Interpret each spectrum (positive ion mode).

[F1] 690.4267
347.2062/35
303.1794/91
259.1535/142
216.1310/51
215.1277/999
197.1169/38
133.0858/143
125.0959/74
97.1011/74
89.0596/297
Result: Ion C31H64NO15+, likely [M+NH4]+ of C31H60O15; structure open. Retention 249 s.
Structure candidates for C31H60O15 [M+NH4]+, most likely first: O=C(O)CCCCCCCC(=O)OCCOCCOCCOCCOCCOCCOCCOCCOCCOCCOCCO (in silico): 20%; something else: 80%
Assigned peaks: 89.0596 C4H9O2+; 97.1011 C7H13+; 125.0959 C8H13O+; 215.1277 C11H19O4+; 259.1535 C13H23O5+; 303.1794 C15H27O6+

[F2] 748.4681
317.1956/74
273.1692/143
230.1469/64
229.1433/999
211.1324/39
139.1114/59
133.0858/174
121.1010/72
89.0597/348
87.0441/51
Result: Ion C34H70NO16+, likely [M+NH4]+ of C34H66O16; structure open. Retention 265 s.
Structure candidates for C34H66O16 [M+NH4]+, most likely first: O=C(O)CCCCCCCCC(=O)OCCOCCOCCOCCOCCOCCOCCOCCOCCOCCOCCOCCO (in silico): 9%; O=C(CCCCCCCCC(=O)OCCOCCOCCOCCOCCOCCO)OCCOCCOCCOCCOCCOCCO (in silico): 7%; something else: 84%
Assigned peaks: 87.0441 C4H7O2+; 89.0597 C4H9O2+; 121.1010 C9H13+; 139.1114 C9H15O+; 229.1433 C12H21O4+; 273.1692 C14H25O5+; 317.1956 C16H29O6+

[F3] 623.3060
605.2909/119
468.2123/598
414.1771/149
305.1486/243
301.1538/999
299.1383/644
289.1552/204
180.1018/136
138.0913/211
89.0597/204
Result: Ion C33H43N4O8+, likely [M+H]+ of C33H42N4O8; structure open. Retention 265 s.
Assigned peaks: 138.0913 C8H12NO+; 180.1018 C10H14NO2+; 289.1552 C16H21N2O3+; 299.1383 C17H19N2O3+; 301.1538 C17H21N2O3+; 305.1486 C16H21N2O4+; 414.1771 C22H26N2O6+•; 468.2123 C25H30N3O6+ loss of C8H13NO2

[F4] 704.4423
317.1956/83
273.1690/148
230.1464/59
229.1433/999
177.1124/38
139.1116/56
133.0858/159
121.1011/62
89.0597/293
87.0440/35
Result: Ion C32H66NO15+, likely [M+NH4]+ of C32H62O15; structure open. Retention 264 s.
Structure candidates for C32H62O15 [M+NH4]+, most likely first: O=C(O)CCCCCCCCC(=O)OCCOCCOCCOCCOCCOCCOCCOCCOCCOCCOCCO (in silico): 12%; O=C(CCCCCCCCC(=O)OCCOCCOCCOCCOCCOCCO)OCCOCCOCCOCCOCCO (in silico): 4%; something else: 84%
Assigned peaks: 89.0597 C4H9O2+; 121.1011 C9H13+; 139.1116 C9H15O+; 229.1433 C12H21O4+; 273.1690 C14H25O5+; 317.1956 C16H29O6+

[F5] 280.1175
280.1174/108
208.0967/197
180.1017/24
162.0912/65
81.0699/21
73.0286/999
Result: Ion formula probably C14H18NO5+. Retention 260 s.
Assigned peaks: 73.0286 C3H5O2+; 162.0912 C10H12NO+ loss of C4H6O4; 208.0967 C11H14NO3+ loss of C3H4O2; 280.1174 C14H18NO5+ precursor

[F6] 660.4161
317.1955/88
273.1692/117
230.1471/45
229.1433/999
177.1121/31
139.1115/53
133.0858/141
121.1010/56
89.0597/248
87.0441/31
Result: Ion C30H62NO14+, likely [M+NH4]+ of C30H58O14; structure open. Retention 262 s.
Structure candidates for C30H58O14 [M+NH4]+, most likely first: O=C(CCCCCCCCC(=O)OCCOCCOCCOCCOCCO)OCCOCCOCCOCCOCCO (in silico): 11%; O=C(O)CCCCCCCCC(=O)OCCOCCOCCOCCOCCOCCOCCOCCOCCOCCO (in silico): 5%; something else: 84%
Assigned peaks: 89.0597 C4H9O2+; 121.1010 C9H13+; 139.1115 C9H15O+; 229.1433 C12H21O4+; 273.1692 C14H25O5+; 317.1955 C16H29O6+

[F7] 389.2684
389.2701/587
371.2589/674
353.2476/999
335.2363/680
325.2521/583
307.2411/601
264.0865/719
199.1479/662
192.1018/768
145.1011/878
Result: Composition C24H37O4+; not identified further. Likely class: Steroids and steroid derivatives. Retention 260 s.
Assigned peaks: 145.1011 C11H13+; 199.1479 C15H19+ loss of C9H18O4; 307.2411 C23H31+ loss of CH6O4; 325.2521 C23H33O+ loss of CH2O2 + H2O; 335.2363 C24H31O+ loss of 3 H2O; 353.2476 C24H33O2+ loss of 2 H2O; 371.2589 C24H35O3+ loss of H2O; 389.2701 C24H37O4+ precursor

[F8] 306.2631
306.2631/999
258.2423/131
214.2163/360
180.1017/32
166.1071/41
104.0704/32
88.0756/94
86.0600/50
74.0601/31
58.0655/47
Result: Ion formula probably C16H36NO4+. Retention 263 s.
Assigned peaks: 58.0655 C3H8N+; 74.0601 C3H8NO+; 86.0600 C4H8NO+; 88.0756 C4H10NO+; 104.0704 C4H10NO2+; 166.1071 C6H16NO4+ loss of C10H20; 214.2163 C13H28NO+ loss of C3H8O3; 258.2423 C15H32NO2+ loss of CH4O2; 306.2631 C16H36NO4+ precursor

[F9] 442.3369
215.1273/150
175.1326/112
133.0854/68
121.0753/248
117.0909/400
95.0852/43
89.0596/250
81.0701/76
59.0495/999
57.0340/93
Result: C21H44O8, seen as [M+NH4]+; assigned to PPG (7), CC(O)COC(C)COC(C)COC(C)COC(C)COC(C)COC(C)CO. Retention 254 s.
Structure candidates for C21H44O8 [M+NH4]+, most likely first: PPG (7), CC(O)COC(C)COC(C)COC(C)COC(C)COC(C)COC(C)CO: 93%; something else: 7%
Assigned peaks: 57.0340 C3H5O+; 59.0495 C3H7O+; 81.0701 C6H9+; 89.0596 C4H9O2+; 95.0852 C7H11+; 117.0909 C6H13O2+; 175.1326 C9H19O3+; 215.1273 C11H19O4+

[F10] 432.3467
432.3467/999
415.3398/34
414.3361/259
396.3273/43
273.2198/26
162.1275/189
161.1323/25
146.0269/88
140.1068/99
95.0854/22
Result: Ion C27H46NO3+, likely [M+H]+ of C27H45NO3; structure open. Likely class: Steroids and steroid derivatives. Retention 255 s.
Assigned peaks: 95.0854 C7H11+; 140.1068 C8H14NO+; 161.1323 C12H17+; 162.1275 C11H16N+; 414.3361 C27H44NO2+ loss of H2O; 432.3467 C27H46NO3+ precursor

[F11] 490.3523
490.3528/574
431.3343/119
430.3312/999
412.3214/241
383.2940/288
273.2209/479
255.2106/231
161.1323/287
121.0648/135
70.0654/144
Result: Composition C29H48NO5+; not identified further. Retention 262 s.
Assigned peaks: 70.0654 C4H8N+; 121.0648 C8H9O+; 161.1323 C12H17+; 255.2106 C19H27+; 273.2209 C19H29O+; 383.2940 C26H39O2+ loss of C3H9NO3; 412.3214 C27H42NO2+ loss of C2H6O3; 430.3312 C27H44NO3+ loss of C2H4O2; 490.3528 C29H48NO5+ precursor

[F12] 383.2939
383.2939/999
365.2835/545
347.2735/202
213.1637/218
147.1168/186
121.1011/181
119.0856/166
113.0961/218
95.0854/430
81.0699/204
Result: Composition C26H39O2+; not identified further. Retention 269 s.
Assigned peaks: 81.0699 C6H9+; 95.0854 C7H11+; 113.0961 C7H13O+; 119.0856 C9H11+; 121.1011 C9H13+; 147.1168 C11H15+; 213.1637 C16H21+ loss of C10H18O2; 347.2735 C26H35+ loss of 2 H2O; 365.2835 C26H37O+ loss of H2O; 383.2939 C26H39O2+ precursor

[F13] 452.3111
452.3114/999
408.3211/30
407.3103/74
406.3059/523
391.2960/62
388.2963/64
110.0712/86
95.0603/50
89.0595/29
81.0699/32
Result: Ion C24H42N3O5+, likely [M+H]+ of C24H41N3O5; structure open. Retention 268 s.
Structure candidates for C24H41N3O5 [M+H]+, most likely first: O=C(O)CCCCCCCCCCCCCCCCC(=O)NC(Cc1cnc[nH]1)C(=O)O (in silico): 17%; something else: 83%
Assigned peaks: 81.0699 C6H9+; 95.0603 C5H7N2+; 110.0712 C5H8N3+; 388.2963 C23H38N3O2+ loss of CH2O2 + H2O; 391.2960 C23H39N2O3+ loss of CH3NO2; 406.3059 C23H40N3O3+ loss of CH2O2; 408.3211 C23H42N3O3+ loss of CO2; 452.3114 C24H42N3O5+ precursor

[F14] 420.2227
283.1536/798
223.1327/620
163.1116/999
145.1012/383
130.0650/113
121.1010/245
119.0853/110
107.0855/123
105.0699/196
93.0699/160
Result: Ion C19H34NO9+, likely [M+NH4]+ of C19H30O9; structure open. Retention 260 s.
Structure candidates for C19H30O9 [M+NH4]+, most likely first: CC(=O)OCC(OC(C)=O)C(OC(C)=O)C1OC(C)(C)CC(OC(C)=O)C1C: 7%; CCC(OC(C)=O)C(C)C1OC(OC(C)=O)(C(=O)OC)CC(OC(C)=O)C1C: 3%; something else: 90%
Assigned peaks: 93.0699 C7H9+; 105.0699 C8H9+; 107.0855 C8H11+; 119.0853 C9H11+; 121.1010 C9H13+; 145.1012 C11H13+; 163.1116 C11H15O+; 223.1327 C13H19O3+ loss of C6H15NO6; 283.1536 C15H23O5+ loss of C4H11NO4

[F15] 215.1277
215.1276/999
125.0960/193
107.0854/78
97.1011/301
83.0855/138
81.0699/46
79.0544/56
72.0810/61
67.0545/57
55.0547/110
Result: Composition C11H19O4+; not identified further. May be an in-source fragment of F9. Retention 256 s.
Assigned peaks: 55.0547 C4H7+ loss of C7H12O4; 67.0545 C5H7+ loss of C6H12O4; 79.0544 C6H7+ loss of C5H12O4; 81.0699 C6H9+ loss of C5H10O4; 83.0855 C6H11+ loss of C5H8O4; 97.1011 C7H13+ loss of C4H6O4; 107.0854 C8H11+ loss of C3H8O4; 125.0960 C8H13O+ loss of C3H6O3; 215.1276 C11H19O4+ precursor

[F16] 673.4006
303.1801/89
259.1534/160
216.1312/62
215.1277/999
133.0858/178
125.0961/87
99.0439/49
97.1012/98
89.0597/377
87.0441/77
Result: Composition C31H61O15+; not identified further. Retention 249 s.
Assigned peaks: 87.0441 C4H7O2+; 89.0597 C4H9O2+; 97.1012 C7H13+; 99.0439 C5H7O2+; 125.0961 C8H13O+; 215.1277 C11H19O4+; 259.1534 C13H23O5+; 303.1801 C15H27O6+

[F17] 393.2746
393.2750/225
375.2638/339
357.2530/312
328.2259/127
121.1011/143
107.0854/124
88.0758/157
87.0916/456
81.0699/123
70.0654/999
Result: Ion C22H37N2O4+, likely [M+H]+ of C22H36N2O4; structure open. Retention 252 s.
Assigned peaks: 70.0654 C4H8N+; 81.0699 C6H9+; 87.0916 C4H11N2+; 88.0758 C4H10NO+; 107.0854 C8H11+; 121.1011 C9H13+; 328.2259 C21H30NO2+ loss of CH7NO2; 357.2530 C22H33N2O2+ loss of 2 H2O; 375.2638 C22H35N2O3+ loss of H2O; 393.2750 C22H37N2O4+ precursor

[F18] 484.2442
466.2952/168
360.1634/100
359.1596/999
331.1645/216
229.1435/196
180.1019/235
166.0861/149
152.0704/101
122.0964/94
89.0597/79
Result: Ion C26H34N3O6+, likely [M+H]+ of C26H33N3O6; structure open. Retention 250 s.
Assigned peaks: 122.0964 C8H12N+; 152.0704 C8H10NO2+; 166.0861 C9H12NO2+; 180.1019 C10H14NO2+; 229.1435 C12H21O4+; 331.1645 C18H23N2O4+ loss of C8H11NO2; 359.1596 C19H23N2O5+ loss of C7H11NO

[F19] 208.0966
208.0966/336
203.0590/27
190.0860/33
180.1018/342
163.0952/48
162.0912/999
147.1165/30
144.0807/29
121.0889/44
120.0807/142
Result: Composition C11H14NO3+; not identified further. Retention 265 s.
Assigned peaks: 120.0807 C8H10N+ loss of C3H4O3; 162.0912 C10H12NO+ loss of CH2O2; 180.1018 C10H14NO2+ loss of CO; 208.0966 C11H14NO3+ precursor

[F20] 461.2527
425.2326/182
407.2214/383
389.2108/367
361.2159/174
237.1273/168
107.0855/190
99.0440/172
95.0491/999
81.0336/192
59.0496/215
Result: Ion C26H37O7+, likely [M+H]+ of C26H36O7; structure open. Retention 268 s.
Assigned peaks: 59.0496 C3H7O+; 81.0336 C5H5O+; 95.0491 C6H7O+; 99.0440 C5H7O2+; 107.0855 C8H11+; 237.1273 C17H17O+; 361.2159 C25H29O2+ loss of CH8O5; 389.2108 C26H29O3+ loss of H8O4; 407.2214 C26H31O4+ loss of 3 H2O; 425.2326 C26H33O5+ loss of 2 H2O

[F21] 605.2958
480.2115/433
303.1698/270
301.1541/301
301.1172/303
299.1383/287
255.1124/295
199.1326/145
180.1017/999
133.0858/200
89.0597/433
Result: Ion C33H41N4O7+, likely [M+H]+ of C33H40N4O7; structure open. Retention 263 s.
Assigned peaks: 180.1017 C10H14NO2+; 199.1326 C11H19O3+; 255.1124 C15H15N2O2+; 299.1383 C17H19N2O3+; 301.1172 C16H17N2O4+; 301.1541 C17H21N2O3+; 303.1698 C17H23N2O3+; 480.2115 C26H30N3O6+ loss of C7H11NO

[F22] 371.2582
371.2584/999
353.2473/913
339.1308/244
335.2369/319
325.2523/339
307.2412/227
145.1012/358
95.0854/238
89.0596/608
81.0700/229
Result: Composition C24H35O3+; not identified further. Retention 249 s.
Structure candidates for C24H36O4 [M+H-H2O]+, most likely first: 3,12-Diketocholanic acid, CC(CCC(=O)O)C1CCC2C3CCC4CC(=O)CCC4(C)C3CC(=O)C12C: 26%; something else: 74%
Assigned peaks: 81.0700 C6H9+; 95.0854 C7H11+; 145.1012 C11H13+; 307.2412 C23H31+ loss of CH2O2 + H2O; 325.2523 C23H33O+ loss of CH2O2; 335.2369 C24H31O+ loss of 2 H2O; 353.2473 C24H33O2+ loss of H2O; 371.2584 C24H35O3+ precursor

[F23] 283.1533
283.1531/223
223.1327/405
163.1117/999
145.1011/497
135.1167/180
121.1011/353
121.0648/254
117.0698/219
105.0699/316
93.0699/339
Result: Ion C15H23O5+, likely [M+H]+ of C15H22O5; structure open. Retention 261 s.
Assigned peaks: 93.0699 C7H9+ loss of C8H14O5; 105.0699 C8H9+ loss of C7H14O5; 117.0698 C9H9+ loss of C6H14O5; 121.0648 C8H9O+ loss of C7H14O4; 121.1011 C9H13+ loss of C6H10O5; 135.1167 C10H15+ loss of C5H8O5; 145.1011 C11H13+ loss of C4H10O5; 163.1117 C11H15O+ loss of C4H8O4; 223.1327 C13H19O3+ loss of C2H4O2; 283.1531 C15H23O5+ precursor

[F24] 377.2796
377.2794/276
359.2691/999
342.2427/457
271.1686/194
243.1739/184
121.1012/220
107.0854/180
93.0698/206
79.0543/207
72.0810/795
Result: Ion C22H37N2O3+, likely [M+H]+ of C22H36N2O3; structure open. Retention 257 s.
Assigned peaks: 72.0810 C4H10N+; 79.0543 C6H7+; 93.0698 C7H9+; 107.0854 C8H11+; 121.1012 C9H13+; 243.1739 C17H23O+ loss of C5H14N2O2; 342.2427 C22H32NO2+ loss of H2O + NH3; 359.2691 C22H35N2O2+ loss of H2O; 377.2794 C22H37N2O3+ precursor

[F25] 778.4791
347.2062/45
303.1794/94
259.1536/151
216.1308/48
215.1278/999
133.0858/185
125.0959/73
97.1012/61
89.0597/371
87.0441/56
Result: Ion C35H72NO17+, likely [M+NH4]+ of C35H68O17; structure open. Retention 254 s.
Structure candidates for C35H68O17 [M+NH4]+, most likely first: O=C(O)CCCCCCCC(=O)OCCOCCOCCOCCOCCOCCOCCOCCOCCOCCOCCOCCOCCO (in silico): 22%; something else: 78%
Assigned peaks: 87.0441 C4H7O2+; 89.0597 C4H9O2+; 97.1012 C7H13+; 125.0959 C8H13O+; 215.1278 C11H19O4+; 259.1536 C13H23O5+; 303.1794 C15H27O6+; 347.2062 C17H31O7+

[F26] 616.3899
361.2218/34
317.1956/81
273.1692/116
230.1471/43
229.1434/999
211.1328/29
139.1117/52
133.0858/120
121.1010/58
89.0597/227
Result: Ion C28H58NO13+, likely [M+NH4]+ of C28H54O13; structure open. Retention 260 s.
Structure candidates for C28H54O13 [M+NH4]+, most likely first: O=C(CCCCCCCCC(=O)OCCOCCOCCOCCOCCO)OCCOCCOCCOCCO (in silico): 9%; O=C(O)CCCCCCCCC(=O)OCCOCCOCCOCCOCCOCCOCCOCCOCCO (in silico): 7%; something else: 84%
Assigned peaks: 89.0597 C4H9O2+; 121.1010 C9H13+; 139.1117 C9H15O+; 229.1434 C12H21O4+; 273.1692 C14H25O5+; 317.1956 C16H29O6+

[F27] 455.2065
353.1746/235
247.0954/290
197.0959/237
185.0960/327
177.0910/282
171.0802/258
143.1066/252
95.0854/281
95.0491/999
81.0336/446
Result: Composition C26H31O7+; not identified further. Retention 268 s.
Structure candidates, most likely first: C=C1C(C2C=CC(=O)OC(C)(C)C2CC(=O)OC)CCC2(C)C(c3ccoc3)OC(=O)CC12O as [M+H-H2O]+: 5%; CC1(C)C(=O)C=C2OC3(C)C45CC(=O)OC(c6ccoc6)C4(C)CCC35C2(C)C1CC(=O)O as [M+H]+ (in silico): 5%; COC(=O)C(O)C1C(C)(C)OC(=O)CC2OC34CC(=O)OC(c5ccoc5)C3(C)CCC(C4)C21C as [M+H-2H2O]+: 3%; something else: 87%
Assigned peaks: 81.0336 C5H5O+; 95.0491 C6H7O+; 95.0854 C7H11+; 143.1066 C8H15O2+; 171.0802 C12H11O+; 177.0910 C11H13O2+; 185.0960 C13H13O+; 197.0959 C14H13O+; 247.0954 C14H15O4+; 353.1746 C22H25O4+ loss of C4H6O3

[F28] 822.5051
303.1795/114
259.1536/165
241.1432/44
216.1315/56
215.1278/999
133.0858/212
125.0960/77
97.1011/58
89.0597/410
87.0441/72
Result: Ion C37H76NO18+, likely [M+NH4]+ of C37H72O18; structure open. Retention 255 s.
Structure candidates for C37H72O18 [M+NH4]+, most likely first: O=C(O)CCCCCCCC(=O)OCCOCCOCCOCCOCCOCCOCCOCCOCCOCCOCCOCCOCCOCCO (in silico): 17%; something else: 83%
Assigned peaks: 87.0441 C4H7O2+; 89.0597 C4H9O2+; 97.1011 C7H13+; 125.0960 C8H13O+; 215.1278 C11H19O4+; 241.1432 C13H21O4+; 259.1536 C13H23O5+; 303.1795 C15H27O6+

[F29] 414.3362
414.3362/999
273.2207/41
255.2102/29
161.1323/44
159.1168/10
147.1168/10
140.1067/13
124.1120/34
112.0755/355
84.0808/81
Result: Composition C27H44NO2+; not identified further. Retention 252 s.
Assigned peaks: 84.0808 C5H10N+; 112.0755 C6H10NO+; 124.1120 C8H14N+; 161.1323 C12H17+; 255.2102 C19H27+ loss of C8H17NO2; 273.2207 C19H29O+ loss of C8H15NO; 414.3362 C27H44NO2+ precursor

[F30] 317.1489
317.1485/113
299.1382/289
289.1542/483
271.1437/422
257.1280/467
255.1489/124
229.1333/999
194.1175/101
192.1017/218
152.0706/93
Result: Ion C17H21N2O4+, likely [M+H]+ of C17H20N2O4; structure open. Likely class: Tetrapyrroles and derivatives. Retention 256 s.
Structure candidates for C17H20N2O4 [M+H]+, most likely first: CCC1=C(C)C(=O)NC1=Cc1[nH]c(C=O)c(CCC(=O)O)c1C (in silico): 11%; CCC1=C(C)C(=Cc2[nH]c(C=O)c(CCC(=O)O)c2C)NC1=O (in silico): 5%; something else: 84%
Assigned peaks: 152.0706 C8H10NO2+ loss of C9H11NO2; 192.1017 C11H14NO2+ loss of C6H7NO2; 194.1175 C11H16NO2+ loss of C6H5NO2; 229.1333 C14H17N2O+ loss of C3H4O3; 255.1489 C16H19N2O+ loss of CH2O3; 257.1280 C15H17N2O2+ loss of C2H4O2; 271.1437 C16H19N2O2+ loss of CH2O2; 289.1542 C16H21N2O3+ loss of CO; 299.1382 C17H19N2O3+ loss of H2O; 317.1485 C17H21N2O4+ precursor

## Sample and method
Source: Homo sapiens
MS platform: Q Exactive
Method: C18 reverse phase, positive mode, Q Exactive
Time: visit 1
Extract: ethanol-water (9:1)
Treatment: baseline (normal sleep)
Material: stool
Data set: ONR Primary - Stool
